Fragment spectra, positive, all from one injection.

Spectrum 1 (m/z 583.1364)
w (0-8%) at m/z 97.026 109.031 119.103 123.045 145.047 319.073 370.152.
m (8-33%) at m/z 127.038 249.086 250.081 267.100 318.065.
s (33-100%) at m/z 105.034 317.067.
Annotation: Likely formula C29H26O13 ([M+H]+, ion C29H27O13+). Class: Flavonoids. RT = 9.1 min.
Annotated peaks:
105.034: C7H5O+
123.045: C7H7O2+
127.038: C6H7O3+
267.100: C17H15O3+
317.067: C16H13O7+
Possible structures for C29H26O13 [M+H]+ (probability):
COc1cc(-c2oc3cc(O)cc(O)c3c(=O)c2OC2OC(COC(=O)c3ccccc3)C(O)C(O)C2O)ccc1O (in silico), p=7%
COc1cc(O)c2c(=O)c(OC3OC(COC(=O)c4ccccc4)C(O)C(O)C3O)c(-c3ccc(O)c(O)c3)oc2c1 (in silico), p=6%
not listed, p=87%

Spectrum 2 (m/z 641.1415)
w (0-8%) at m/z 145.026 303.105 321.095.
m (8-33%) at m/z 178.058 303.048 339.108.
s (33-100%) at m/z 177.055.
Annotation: Composition C31H29O15+; not identified further. RT = 7.8 min.
Annotated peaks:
177.055: C10H9O3+
303.048: C15H11O7+
321.095: C16H17O7+
339.108: C16H19O8+

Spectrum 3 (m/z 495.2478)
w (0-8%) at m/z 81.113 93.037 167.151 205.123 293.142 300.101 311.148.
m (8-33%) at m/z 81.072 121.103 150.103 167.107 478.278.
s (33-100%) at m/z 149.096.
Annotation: Composition C22H39O12+; not identified further. Class: Saccharolipids. RT = 8.0 min.
Annotated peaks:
149.096: C10H13O+
167.107: C10H15O2+
205.123: C13H17O2+

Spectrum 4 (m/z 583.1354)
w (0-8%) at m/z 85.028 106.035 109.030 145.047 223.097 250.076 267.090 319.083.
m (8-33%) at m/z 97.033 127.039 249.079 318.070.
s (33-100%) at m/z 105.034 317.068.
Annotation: Likely formula C29H26O13 ([M+H]+, ion C29H27O13+). Class: Flavonoids. RT = 9.1 min.
Annotated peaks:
85.028: C4H5O2+
105.034: C7H5O+
109.030: C6H5O2+
127.039: C6H7O3+
Possible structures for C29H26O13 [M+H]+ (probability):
COc1cc(-c2oc3cc(O)cc(O)c3c(=O)c2OC2OC(COC(=O)c3ccccc3)C(O)C(O)C2O)ccc1O (in silico), p=7%
COc1cc(O)c2c(=O)c(OC3OC(COC(=O)c4ccccc4)C(O)C(O)C3O)c(-c3ccc(O)c(O)c3)oc2c1 (in silico), p=6%
not listed, p=87%

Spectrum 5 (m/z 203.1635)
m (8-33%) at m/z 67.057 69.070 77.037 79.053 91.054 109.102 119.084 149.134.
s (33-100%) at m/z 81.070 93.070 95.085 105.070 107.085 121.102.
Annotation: Composition C11H23O3+; not identified further. RT = 16.6 min.
Annotated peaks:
69.070: C5H9+
77.037: C6H5+
79.053: C6H7+
81.070: C6H9+
91.054: C7H7+
93.070: C7H9+
95.085: C7H11+
105.070: C8H9+ (loss of C3H14O3)
107.085: C8H11+ (loss of C3H12O3)
109.102: C8H13+ (loss of C3H10O3)
119.084: C9H11+ (loss of C2H12O3)

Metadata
Organism: Eremophila youngii
MS platform: micrOTOF-Q II
Sample metadata: phylogenetic clade: h3; material: leaf extract; setting: eremean
Title: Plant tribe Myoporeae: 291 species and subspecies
